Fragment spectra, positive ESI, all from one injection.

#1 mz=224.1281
58.0659,0.034 (C3H8N+)
60.0815,0.025 (C3H10N+)
79.0549,0.035 (C6H7+)
93.0705,0.107 (C7H9+)
121.0651,0.122 (C8H9O+)
165.0548,0.362 (C9H9O3+ loss of C3H9N)
224.1282,1.000 (precursor)
Ion formula C12H18NO3+; adduct and structure open. Observed at 0.1 min.

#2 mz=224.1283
58.0659,0.049 (C3H8N+)
60.0816,0.031 (C3H10N+)
79.0549,0.032 (C6H7+)
93.0705,0.108 (C7H9+)
121.0651,0.100 (C8H9O+)
165.0548,0.347 (C9H9O3+ loss of C3H9N)
183.9246,0.017
218.8894,0.015
224.1282,1.000 (precursor)
Ion formula C12H18NO3+; adduct and structure open. Observed at 0.2 min.
Structure candidates for C12H18NO3 [M]+, most likely first: tyrosine betaine, C[N+](C)(C)C(Cc1ccc(O)cc1)C(=O)O, p=10%; C[N+](C)(C)CC(OC(=O)O)c1ccccc1 (in silico), p=5%; none of these, p=85%

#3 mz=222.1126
58.0659,0.092 (C3H8N+)
100.8611,0.017
119.0496,0.166 (C8H7O+)
135.0442,0.026 (C8H7O2+ loss of C4H9NO)
163.0392,0.102 (C9H7O3+ loss of C3H9N)
178.1227,0.302 (C11H16NO+ loss of CO2)
198.8543,0.016
198.9008,0.054
198.9323,0.018
203.9040,0.018
204.1014,0.019
214.2402,0.022
216.8919,0.160
216.9117,0.070
216.9435,0.052
222.1126,1.000 (precursor)
Ion formula C12H16NO3+; adduct and structure open. Observed at 0.2 min.

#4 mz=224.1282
58.0659,0.040 (C3H8N+)
60.0815,0.030 (C3H10N+)
79.0548,0.043 (C6H7+)
93.0704,0.120 (C7H9+)
121.0651,0.126 (C8H9O+)
165.0547,0.355 (C9H9O3+ loss of C3H9N)
224.1282,1.000 (precursor)
Ion formula C12H18NO3+; adduct and structure open. Observed at 0.4 min.

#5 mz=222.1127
58.0660,0.124 (C3H8N+)
66.9577,0.014
119.0495,0.174 (C8H7O+)
135.0443,0.033 (C8H7O2+ loss of C4H9NO)
163.0391,0.088 (C9H7O3+ loss of C3H9N)
178.1228,0.293 (C11H16NO+ loss of CO2)
198.9010,0.055
198.9315,0.014
203.8828,0.029
203.9042,0.025
216.8917,0.114
216.9114,0.067
216.9438,0.034
222.1125,1.000 (precursor)
Ion formula C12H16NO3+; adduct and structure open. Observed at 0.5 min.

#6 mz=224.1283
58.0659,0.047 (C3H8N+)
60.0816,0.031 (C3H10N+)
79.0549,0.034 (C6H7+)
93.0705,0.114 (C7H9+)
121.0651,0.114 (C8H9O+)
165.0547,0.372 (C9H9O3+ loss of C3H9N)
183.9248,0.016
224.1281,1.000 (precursor)
Ion formula C12H18NO3+; adduct and structure open. Observed at 0.5 min.
Structure candidates for C12H18NO3 [M]+, most likely first: tyrosine betaine, C[N+](C)(C)C(Cc1ccc(O)cc1)C(=O)O, p=10%; C[N+](C)(C)CC(OC(=O)O)c1ccccc1 (in silico), p=5%; none of these, p=85%

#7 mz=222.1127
58.0659,0.099 (C3H8N+)
79.0099,0.015
91.0549,0.025 (C7H7+)
119.0495,0.136 (C8H7O+)
122.1572,0.014
135.0441,0.035 (C8H7O2+ loss of C4H9NO)
140.0972,0.014
163.0389,0.086 (C9H7O3+ loss of C3H9N)
178.1228,0.322 (C11H16NO+ loss of CO2)
198.9007,0.056
203.8826,0.021
216.8915,0.111
216.9118,0.067
216.9433,0.028
222.1125,1.000 (precursor)
Ion formula C12H16NO3+; adduct and structure open. Observed at 0.6 min.

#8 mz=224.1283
58.0660,0.049 (C3H8N+)
60.0816,0.028 (C3H10N+)
79.0550,0.027 (C6H7+)
93.0705,0.107 (C7H9+)
121.0652,0.120 (C8H9O+)
165.0549,0.336 (C9H9O3+ loss of C3H9N)
224.1283,1.000 (precursor)
Ion formula C12H18NO3+; adduct and structure open. Observed at 0.6 min.
Structure candidates for C12H18NO3 [M]+, most likely first: tyrosine betaine, C[N+](C)(C)C(Cc1ccc(O)cc1)C(=O)O, p=10%; C[N+](C)(C)CC(OC(=O)O)c1ccccc1 (in silico), p=5%; none of these, p=85%

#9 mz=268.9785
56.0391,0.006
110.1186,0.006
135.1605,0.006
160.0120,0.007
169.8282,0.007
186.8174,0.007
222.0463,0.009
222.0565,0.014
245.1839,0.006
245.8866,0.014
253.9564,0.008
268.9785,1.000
Unknown. Observed at 0.6 min.

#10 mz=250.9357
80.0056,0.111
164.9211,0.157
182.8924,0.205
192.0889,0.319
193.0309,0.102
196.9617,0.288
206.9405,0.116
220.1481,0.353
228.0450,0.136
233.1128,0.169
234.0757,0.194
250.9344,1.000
No annotation. Observed at 0.7 min.

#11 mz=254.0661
138.0550,0.031 (C7H8NO2+)
154.0503,0.016 (C7H8NO3+)
164.0706,0.026 (C9H10NO2+ loss of C2H2O4)
166.0504,0.015 (C8H8NO3+ loss of C3H4O3)
180.0655,0.014 (C9H10NO3+ loss of C2H2O3)
182.0448,0.058 (C8H8NO4+ loss of C3H4O2)
182.0811,0.013 (C9H12NO3+ loss of C2O3)
190.0501,0.018 (C10H8NO3+ loss of CH2O2 + H2O)
192.0654,0.037 (C10H10NO3+ loss of CH2O3)
194.0815,0.015
208.0607,0.073 (C10H10NO4+ loss of CH2O2)
208.0967,0.033
210.0761,0.086 (C10H12NO4+ loss of CO2)
226.0708,0.021
236.0554,0.084 (C11H10NO5+ loss of H2O)
236.0916,0.043
248.9913,0.014
254.0658,1.000 (precursor)
Ion formula C11H12NO6+; adduct and structure open. Observed at 0.9 min.

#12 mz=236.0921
162.0552,0.012 (C9H8NO2+ loss of C3H6O2)
164.0706,0.016 (C9H10NO2+ loss of C3H4O2)
176.0709,0.018 (C10H10NO2+ loss of C2H4O2)
190.0502,0.032 (C10H8NO3+ loss of C2H6O)
190.0863,0.028 (C11H12NO2+ loss of CH2O2)
192.0656,0.025 (C10H10NO3+ loss of C2H4O)
192.0759,0.011
192.1022,0.036 (C11H14NO2+ loss of CO2)
208.0604,0.033 (C10H10NO4+ loss of C2H4)
208.0973,0.017 (C11H14NO3+ loss of CO)
211.9407,0.013
212.9430,0.017
213.0117,0.017
217.9450,0.020
217.9582,0.012
218.0447,0.017
218.0814,0.035 (C12H12NO3+ loss of H2O)
236.0918,1.000 (precursor)
Ion formula C12H14NO4+; adduct and structure open. Observed at 1.0 min.

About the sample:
Instrument: Orbitrap QExactive HF
Preparation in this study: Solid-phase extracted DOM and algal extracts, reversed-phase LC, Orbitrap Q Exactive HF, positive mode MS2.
Study design: Interlaboratory comparison of LC-MS/MS analysis of marine dissolved organic matter and algal extracts. Samples include algal extract, a marine DOM mixture, and their mixtures at different ratios, with blanks and QC.
Material: Suwannee River NOM reference standard
Run type: standard
Data set: DOM Interlab-LCMS 2021 - lab15
